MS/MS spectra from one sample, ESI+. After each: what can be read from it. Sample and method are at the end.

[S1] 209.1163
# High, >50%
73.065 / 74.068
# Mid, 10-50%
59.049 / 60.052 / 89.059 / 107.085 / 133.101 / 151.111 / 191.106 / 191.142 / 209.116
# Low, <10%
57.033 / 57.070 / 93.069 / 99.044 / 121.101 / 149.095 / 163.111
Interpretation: The ion is C12H17O3+. RT = 17.6 min.
Peak formulas, by exact mass: 209.116 C12H17O3+ precursor; 191.106 C12H15O2+ loss of H2O; 163.111 C11H15O+ loss of CH2O2; 151.111 C10H15O+ loss of C2H2O2; 149.095 C10H13O+ loss of C2H4O2; 133.101 C10H13+ loss of C2H4O3; 121.101 C9H13+ loss of C3H4O3; 107.085 C8H11+; 99.044 C5H7O2+; 93.069 C7H9+; 73.065 C4H9O+; 59.049 C3H7O+; 57.070 C4H9+; 57.033 C3H5O+

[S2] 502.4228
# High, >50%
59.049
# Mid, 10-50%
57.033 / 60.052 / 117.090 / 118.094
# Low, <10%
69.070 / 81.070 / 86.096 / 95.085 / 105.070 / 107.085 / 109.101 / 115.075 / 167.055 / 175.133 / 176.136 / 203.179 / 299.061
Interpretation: Ion C32H56NO3+, likely [M+NH4]+ of C32H52O3; structure open. RT = 17.9 min.
Peak formulas, by exact mass: 203.179 C15H23+; 175.133 C9H19O3+; 117.090 C6H13O2+; 115.075 C6H11O2+; 109.101 C8H13+; 107.085 C8H11+; 105.070 C8H9+; 95.085 C7H11+; 81.070 C6H9+; 69.070 C5H9+; 59.049 C3H7O+; 57.033 C3H5O+

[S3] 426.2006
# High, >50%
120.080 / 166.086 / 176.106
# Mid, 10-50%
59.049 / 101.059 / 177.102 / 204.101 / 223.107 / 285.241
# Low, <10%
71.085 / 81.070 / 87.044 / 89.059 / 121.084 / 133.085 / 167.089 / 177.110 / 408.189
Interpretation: Ion C23H28N3O5+, likely [M+H]+ of C23H27N3O5; structure open. Class: Polypeptides. RT = 18.1 min.
Possible structures for C23H27N3O5 [M+H]+ (probability): CCC(=O)NC(Cc1ccccc1)C(=O)NCC(=O)NC(Cc1ccccc1)C(=O)O (in silico): 0.10; not listed: 0.90
Peak formulas, by exact mass: 408.189 C23H26N3O4+ loss of H2O; 223.107 C11H15N2O3+; 204.101 C12H14NO2+; 177.102 C10H13N2O+; 176.106 C11H14NO+; 166.086 C9H12NO2+; 120.080 C8H10N+; 101.059 C5H9O2+; 87.044 C4H7O2+; 71.085 C5H11+; 59.049 C3H7O+

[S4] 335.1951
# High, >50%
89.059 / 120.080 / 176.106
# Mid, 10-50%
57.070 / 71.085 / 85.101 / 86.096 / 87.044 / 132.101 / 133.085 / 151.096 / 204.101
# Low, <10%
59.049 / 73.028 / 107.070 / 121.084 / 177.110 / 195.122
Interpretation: Ion C18H27N2O4+, likely [M+H]+ of C18H26N2O4; structure open. RT = 18.5 min.
Peak formulas, by exact mass: 204.101 C12H14NO2+; 176.106 C11H14NO+; 151.096 C6H15O4+; 132.101 C6H14NO2+; 120.080 C8H10N+; 107.070 C4H11O3+; 87.044 C4H7O2+; 86.096 C5H12N+; 85.101 C6H13+; 73.028 C3H5O2+; 71.085 C5H11+; 59.049 C3H7O+; 57.070 C4H9+

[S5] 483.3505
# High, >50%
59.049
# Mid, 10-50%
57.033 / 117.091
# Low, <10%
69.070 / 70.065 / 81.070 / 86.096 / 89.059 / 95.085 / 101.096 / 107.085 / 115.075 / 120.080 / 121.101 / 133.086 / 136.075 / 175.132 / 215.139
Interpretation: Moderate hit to PPG (8), CC(O)COC(C)COC(C)COC(C)COC(C)COC(C)COC(C)COC(C)CO; C24H50O9 as [M+H]+. The formula is firmer than the structure. RT = 17.6 min.
Peak formulas, by exact mass: 175.132 C9H19O3+; 117.091 C6H13O2+; 115.075 C6H11O2+; 101.096 C6H13O+; 59.049 C3H7O+; 57.033 C3H5O+

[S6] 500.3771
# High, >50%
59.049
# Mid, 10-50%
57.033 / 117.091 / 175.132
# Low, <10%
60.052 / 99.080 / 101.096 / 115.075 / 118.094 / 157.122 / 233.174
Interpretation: [M+NH4]+ of C24H50O9: PPG (8), CC(O)COC(C)COC(C)COC(C)COC(C)COC(C)COC(C)COC(C)CO, or an isomer much like it. RT = 18.3 min.
Possible structures for C24H50O9 [M+NH4]+ (probability): PPG (8), CC(O)COC(C)COC(C)COC(C)COC(C)COC(C)COC(C)COC(C)CO: 0.36; CC(O)COC(C)COC(C)COC(C)COCC(C)OCC(C)OCC(C)OCC(C)O: 0.06; not listed: 0.58
Peak formulas, by exact mass: 175.132 C9H19O3+; 117.091 C6H13O2+; 115.075 C6H11O2+; 59.049 C3H7O+; 57.033 C3H5O+

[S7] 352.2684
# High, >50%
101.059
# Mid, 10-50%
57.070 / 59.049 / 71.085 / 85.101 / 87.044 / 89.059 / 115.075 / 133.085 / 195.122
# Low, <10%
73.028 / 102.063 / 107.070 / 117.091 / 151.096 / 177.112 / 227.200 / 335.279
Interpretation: Ion C17H38NO6+, likely [M+NH4]+ of C17H34O6; structure open. RT = 17.7 min.
Peak formulas, by exact mass: 227.200 C14H27O2+; 195.122 C8H19O5+; 177.112 C8H17O4+; 151.096 C6H15O4+; 133.085 C6H13O3+; 117.091 C6H13O2+; 115.075 C6H11O2+; 107.070 C4H11O3+; 101.059 C5H9O2+; 89.059 C4H9O2+; 87.044 C4H7O2+; 85.101 C6H13+; 73.028 C3H5O2+; 71.085 C5H11+; 59.049 C3H7O+; 57.070 C4H9+

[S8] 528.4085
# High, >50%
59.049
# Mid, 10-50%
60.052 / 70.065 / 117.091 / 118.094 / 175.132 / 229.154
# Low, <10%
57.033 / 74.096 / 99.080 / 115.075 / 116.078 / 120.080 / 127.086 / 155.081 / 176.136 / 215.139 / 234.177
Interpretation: Ion C26H58NO9+, likely [M+NH4]+ of C26H54O9; structure open. RT = 17.9 min.
Possible structures for C26H54O9 [M+NH4]+ (probability): CCOC(C)COC(C)COC(C)COC(C)COC(C)COC(C)COC(C)COC(C)CO: 0.36; CCOCC(C)OCC(C)OCC(C)OCC(C)OCC(C)OCC(C)OCC(C)OCC(C)O: 0.16; not listed: 0.48
Peak formulas, by exact mass: 175.132 C9H19O3+; 117.091 C6H13O2+; 59.049 C3H7O+; 57.033 C3H5O+

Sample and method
Sample origin: Archangium primigenium
Mass spectrometer: Orbitrap Fusion
This injection: method: Orbitrap Fusion
Dataset: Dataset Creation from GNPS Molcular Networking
Tags: Archangium
